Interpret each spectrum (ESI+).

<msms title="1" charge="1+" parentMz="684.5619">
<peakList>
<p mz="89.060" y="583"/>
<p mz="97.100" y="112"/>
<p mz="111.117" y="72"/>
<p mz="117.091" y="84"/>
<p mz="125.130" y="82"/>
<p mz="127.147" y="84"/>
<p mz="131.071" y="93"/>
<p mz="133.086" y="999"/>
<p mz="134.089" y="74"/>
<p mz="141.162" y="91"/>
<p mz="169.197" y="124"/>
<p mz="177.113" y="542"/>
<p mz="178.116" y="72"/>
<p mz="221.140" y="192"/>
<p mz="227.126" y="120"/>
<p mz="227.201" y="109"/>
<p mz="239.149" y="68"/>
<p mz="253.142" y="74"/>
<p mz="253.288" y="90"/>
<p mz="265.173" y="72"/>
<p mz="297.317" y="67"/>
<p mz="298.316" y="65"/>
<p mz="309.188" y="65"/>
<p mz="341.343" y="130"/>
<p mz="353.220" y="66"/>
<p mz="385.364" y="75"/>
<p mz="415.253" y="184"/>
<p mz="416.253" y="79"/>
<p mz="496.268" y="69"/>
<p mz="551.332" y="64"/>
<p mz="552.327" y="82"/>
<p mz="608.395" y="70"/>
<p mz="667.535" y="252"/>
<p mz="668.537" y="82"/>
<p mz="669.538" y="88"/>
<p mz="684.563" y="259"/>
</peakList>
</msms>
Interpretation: Likely formula C36H74O10 ([M+NH4]+, ion C36H78NO10+). Class: Organooxygen compounds. Retention time: 502 s.
Peak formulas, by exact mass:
  111.117 C8H15+
  117.091 C6H13O2+
  131.071 C6H11O3+
  227.201 C14H27O2+
  239.149 C10H23O6+
  253.288 C18H37+
  297.317 C20H41O+
  341.343 C22H45O2+
  415.253 C18H39O10+
  667.535 C36H75O10+ (NH3 lost)
  684.563 C36H78NO10+ precursor
Structure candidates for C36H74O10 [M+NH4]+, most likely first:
  50% CCCCCCCCCCCCCCCCCCOCCOCCOCCOCCOCCOCCOCCOCCOCCO
  50% something else

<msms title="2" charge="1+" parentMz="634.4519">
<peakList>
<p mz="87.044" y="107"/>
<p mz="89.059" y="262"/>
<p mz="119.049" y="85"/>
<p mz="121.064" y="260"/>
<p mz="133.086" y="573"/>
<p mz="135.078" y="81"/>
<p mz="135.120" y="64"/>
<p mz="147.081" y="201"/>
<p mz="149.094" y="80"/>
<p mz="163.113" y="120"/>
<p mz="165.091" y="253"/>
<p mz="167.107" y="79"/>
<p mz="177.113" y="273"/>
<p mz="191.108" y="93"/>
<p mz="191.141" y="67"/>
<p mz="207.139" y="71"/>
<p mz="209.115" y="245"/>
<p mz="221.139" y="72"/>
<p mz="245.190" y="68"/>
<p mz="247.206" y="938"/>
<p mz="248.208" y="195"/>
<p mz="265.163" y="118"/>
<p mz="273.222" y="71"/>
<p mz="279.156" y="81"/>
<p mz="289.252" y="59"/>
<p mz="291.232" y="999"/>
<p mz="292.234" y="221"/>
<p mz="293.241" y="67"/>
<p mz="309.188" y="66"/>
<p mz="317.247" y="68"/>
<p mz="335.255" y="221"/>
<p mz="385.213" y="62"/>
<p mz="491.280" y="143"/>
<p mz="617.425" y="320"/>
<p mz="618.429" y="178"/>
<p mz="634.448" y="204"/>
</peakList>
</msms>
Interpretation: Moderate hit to Nonoxynol-9, CCCCCCCCCc1ccc(OCCOCCOCCOCCOCCOCCOCCOCCOCCO)cc1; C33H60O10 as [M+NH4]+. The formula is firmer than the structure. Compound class: Benzenoids > Phenol ethers. Retention time: 379 s.
Peak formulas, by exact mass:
  87.044 C4H7O2+
  89.059 C4H9O2+
  119.049 C8H7O+
  121.064 C8H9O+
  147.081 C10H11O+
  165.091 C10H13O2+
  191.108 C12H15O2+
  221.139 C10H21O5+
  247.206 C17H27O+
  273.222 C19H29O+
  291.232 C19H31O2+
  617.425 C33H61O10+ (NH3 lost)
  634.448 C33H64NO10+ precursor

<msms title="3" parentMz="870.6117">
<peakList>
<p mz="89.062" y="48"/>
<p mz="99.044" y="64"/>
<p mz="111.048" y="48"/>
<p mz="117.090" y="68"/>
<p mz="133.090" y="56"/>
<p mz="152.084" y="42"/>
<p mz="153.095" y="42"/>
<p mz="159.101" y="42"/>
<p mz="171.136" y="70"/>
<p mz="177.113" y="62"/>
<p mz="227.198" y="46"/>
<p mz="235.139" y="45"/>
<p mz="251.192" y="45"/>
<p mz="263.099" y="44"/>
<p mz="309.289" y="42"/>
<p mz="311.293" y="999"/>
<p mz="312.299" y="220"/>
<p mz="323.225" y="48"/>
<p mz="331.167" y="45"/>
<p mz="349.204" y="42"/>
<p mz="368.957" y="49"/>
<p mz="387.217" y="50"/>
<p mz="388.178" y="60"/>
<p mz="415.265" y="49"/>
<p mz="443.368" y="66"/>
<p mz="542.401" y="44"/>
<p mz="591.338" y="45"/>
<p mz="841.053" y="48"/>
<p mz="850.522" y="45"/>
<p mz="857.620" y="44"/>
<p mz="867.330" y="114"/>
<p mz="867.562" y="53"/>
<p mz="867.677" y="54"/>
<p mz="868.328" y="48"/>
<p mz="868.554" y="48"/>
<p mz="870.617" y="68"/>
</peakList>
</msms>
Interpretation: Not annotated. Retention time: 475 s.

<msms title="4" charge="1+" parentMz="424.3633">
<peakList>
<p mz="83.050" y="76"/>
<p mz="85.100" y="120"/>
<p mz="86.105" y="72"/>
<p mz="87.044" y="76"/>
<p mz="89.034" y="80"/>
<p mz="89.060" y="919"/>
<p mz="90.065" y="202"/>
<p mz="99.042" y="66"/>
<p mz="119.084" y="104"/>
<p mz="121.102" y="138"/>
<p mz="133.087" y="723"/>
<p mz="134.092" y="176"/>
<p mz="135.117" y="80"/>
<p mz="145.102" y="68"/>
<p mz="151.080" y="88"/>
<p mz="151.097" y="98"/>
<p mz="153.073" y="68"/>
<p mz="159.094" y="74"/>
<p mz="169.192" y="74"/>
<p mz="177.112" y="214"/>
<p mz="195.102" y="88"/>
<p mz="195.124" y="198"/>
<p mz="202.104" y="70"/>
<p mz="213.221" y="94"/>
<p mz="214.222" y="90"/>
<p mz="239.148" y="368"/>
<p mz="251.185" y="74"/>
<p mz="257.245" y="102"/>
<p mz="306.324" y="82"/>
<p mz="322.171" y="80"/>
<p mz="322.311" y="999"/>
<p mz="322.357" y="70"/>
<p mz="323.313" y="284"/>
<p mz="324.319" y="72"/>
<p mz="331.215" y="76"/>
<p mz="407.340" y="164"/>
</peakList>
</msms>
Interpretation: Composition C22H50NO6+; not identified further. Class: Organooxygen compounds. Retention time: 395 s.
Peak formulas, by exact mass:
  83.050 C5H7O+
  87.044 C4H7O2+
  121.102 C9H13+
  135.117 C10H15+
  145.102 C11H13+
  151.097 C6H15O4+
  213.221 C14H29O+
  239.148 C10H23O6+
  251.185 C12H27O5+
  322.311 C21H40NO+

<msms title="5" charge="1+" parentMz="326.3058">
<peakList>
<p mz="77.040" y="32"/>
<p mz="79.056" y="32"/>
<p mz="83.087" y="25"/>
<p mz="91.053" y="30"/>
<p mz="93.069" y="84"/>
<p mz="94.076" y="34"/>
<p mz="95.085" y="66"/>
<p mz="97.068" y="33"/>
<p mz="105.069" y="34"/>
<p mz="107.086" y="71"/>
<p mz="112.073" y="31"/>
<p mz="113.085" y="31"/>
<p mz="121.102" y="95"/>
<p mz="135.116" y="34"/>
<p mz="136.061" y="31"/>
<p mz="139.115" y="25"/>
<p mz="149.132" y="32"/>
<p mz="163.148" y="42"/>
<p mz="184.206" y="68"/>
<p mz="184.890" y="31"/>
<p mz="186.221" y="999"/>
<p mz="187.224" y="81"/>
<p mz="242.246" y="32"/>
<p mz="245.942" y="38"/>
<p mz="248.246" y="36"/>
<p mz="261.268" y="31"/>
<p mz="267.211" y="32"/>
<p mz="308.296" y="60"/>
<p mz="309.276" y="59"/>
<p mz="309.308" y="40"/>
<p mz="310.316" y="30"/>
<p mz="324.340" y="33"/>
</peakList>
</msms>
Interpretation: Composition C20H40NO2+; not identified further. Retention time: 415 s.
Peak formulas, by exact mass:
  93.069 C7H9+
  95.085 C7H11+
  107.086 C8H11+
  163.148 C12H19+
  184.206 C12H26N+
  186.221 C12H28N+
  308.296 C20H38NO+ (H2O lost)

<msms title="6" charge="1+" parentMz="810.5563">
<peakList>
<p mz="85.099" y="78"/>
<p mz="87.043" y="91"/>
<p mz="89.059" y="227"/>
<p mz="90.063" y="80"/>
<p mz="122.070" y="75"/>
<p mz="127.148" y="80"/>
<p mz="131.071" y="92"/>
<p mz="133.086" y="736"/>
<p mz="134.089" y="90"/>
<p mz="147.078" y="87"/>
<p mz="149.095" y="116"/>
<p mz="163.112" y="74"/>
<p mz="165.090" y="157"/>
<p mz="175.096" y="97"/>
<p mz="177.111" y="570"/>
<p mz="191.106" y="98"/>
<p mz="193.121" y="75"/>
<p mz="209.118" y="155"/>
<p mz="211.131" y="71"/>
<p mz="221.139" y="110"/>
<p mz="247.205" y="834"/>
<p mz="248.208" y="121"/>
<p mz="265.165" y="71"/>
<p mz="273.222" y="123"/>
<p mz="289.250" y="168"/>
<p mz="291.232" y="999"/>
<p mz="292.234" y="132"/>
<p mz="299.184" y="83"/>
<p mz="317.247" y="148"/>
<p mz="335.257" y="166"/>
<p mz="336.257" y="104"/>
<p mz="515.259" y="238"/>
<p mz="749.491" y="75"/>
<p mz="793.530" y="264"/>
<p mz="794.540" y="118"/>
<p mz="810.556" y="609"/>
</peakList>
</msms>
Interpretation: Composition C41H80NO14+; not identified further. Class: Phenol ethers. Retention time: 378 s.
Peak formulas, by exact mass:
  127.148 C9H19+
  131.071 C6H11O3+
  163.112 C11H15O+
  175.096 C8H15O4+
  191.106 C12H15O2+
  209.118 C12H17O3+
  221.139 C10H21O5+
  247.205 C17H27O+
  265.165 C12H25O6+
  273.222 C19H29O+
  291.232 C19H31O2+
  299.184 C16H27O5+
  317.247 C21H33O2+
  335.257 C21H35O3+
  793.530 C41H77O14+ (NH3 lost)
  810.556 C41H80NO14+ precursor

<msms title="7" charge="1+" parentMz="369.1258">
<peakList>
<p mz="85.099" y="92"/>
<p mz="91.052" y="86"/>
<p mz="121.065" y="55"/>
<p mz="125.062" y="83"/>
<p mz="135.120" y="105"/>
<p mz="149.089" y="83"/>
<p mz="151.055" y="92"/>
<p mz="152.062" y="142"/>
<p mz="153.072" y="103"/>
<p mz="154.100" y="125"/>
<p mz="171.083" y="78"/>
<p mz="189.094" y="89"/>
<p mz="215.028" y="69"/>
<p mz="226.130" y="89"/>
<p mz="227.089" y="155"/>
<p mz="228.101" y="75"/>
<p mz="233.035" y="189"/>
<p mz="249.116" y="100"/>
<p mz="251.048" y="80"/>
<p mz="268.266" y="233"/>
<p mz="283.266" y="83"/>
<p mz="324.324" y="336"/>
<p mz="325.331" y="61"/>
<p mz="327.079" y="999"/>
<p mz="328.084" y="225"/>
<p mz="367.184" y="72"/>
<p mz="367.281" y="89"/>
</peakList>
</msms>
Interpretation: Likely formula C21H21O4P ([M+H]+, ion C21H22O4P+). Retention time: 391 s.
Peak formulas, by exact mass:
  121.065 C8H9O+
  151.055 C12H7+
  152.062 C12H8+•
  233.035 C12H10O3P+
  327.079 C18H16O4P+ (C3H6 lost)
Structure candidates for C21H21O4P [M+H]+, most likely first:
  30% diphenyl (4-propan-2-ylphenyl) phosphate, CC(C)c1ccc(OP(=O)(Oc2ccccc2)Oc2ccccc2)cc1
  17% 2-Isopropylphenyl diphenyl phosphate, CC(C)c1ccccc1OP(=O)(Oc1ccccc1)Oc1ccccc1
  7% diphenyl (3-propan-2-ylphenyl) phosphate, CC(C)c1cccc(OP(=O)(Oc2ccccc2)Oc2ccccc2)c1
  46% something else

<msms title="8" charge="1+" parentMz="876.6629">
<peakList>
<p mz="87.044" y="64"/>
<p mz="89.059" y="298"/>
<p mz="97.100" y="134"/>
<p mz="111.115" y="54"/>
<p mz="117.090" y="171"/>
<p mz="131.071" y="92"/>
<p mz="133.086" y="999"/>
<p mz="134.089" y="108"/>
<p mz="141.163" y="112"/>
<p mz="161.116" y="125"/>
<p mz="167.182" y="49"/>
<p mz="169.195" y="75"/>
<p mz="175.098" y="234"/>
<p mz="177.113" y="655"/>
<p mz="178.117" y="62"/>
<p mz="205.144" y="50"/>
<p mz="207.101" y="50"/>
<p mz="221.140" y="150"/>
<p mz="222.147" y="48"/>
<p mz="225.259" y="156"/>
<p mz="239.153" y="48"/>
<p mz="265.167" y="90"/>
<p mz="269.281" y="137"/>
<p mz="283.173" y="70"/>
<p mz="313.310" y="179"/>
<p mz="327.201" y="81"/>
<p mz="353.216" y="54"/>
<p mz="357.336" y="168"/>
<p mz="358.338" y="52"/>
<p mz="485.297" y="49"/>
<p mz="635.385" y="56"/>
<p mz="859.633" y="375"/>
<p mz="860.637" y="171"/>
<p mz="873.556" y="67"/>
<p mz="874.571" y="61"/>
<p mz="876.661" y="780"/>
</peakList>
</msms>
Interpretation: Composition C44H94NO15+; not identified further. Retention time: 461 s.
Peak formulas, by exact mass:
  87.044 C4H7O2+
  89.059 C4H9O2+
  97.100 C7H13+
  131.071 C6H11O3+
  169.195 C12H25+
  175.098 C11H13NO+•
  205.144 C10H21O4+
  207.101 C12H15O3+
  221.140 C10H21O5+
  225.259 C16H33+
  313.310 C20H41O2+
  327.201 C14H31O8+
  353.216 C16H33O8+
  357.336 C22H45O3+
  635.385 C28H59O15+
  859.633 C44H91O15+ (NH3 lost)
  876.661 C44H94NO15+ precursor

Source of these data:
Sample origin: Homo sapiens
Instrument: maXis
Run details: method: reverse phase C18, ESI positive, maXis Impact HD; extract: methanol 100%; side: Left; clinical group: transplant recipients, chronic illness; material: hand skin swab; time: clinic visit; treatment: immunosuppressant therapy after organ transplant
Data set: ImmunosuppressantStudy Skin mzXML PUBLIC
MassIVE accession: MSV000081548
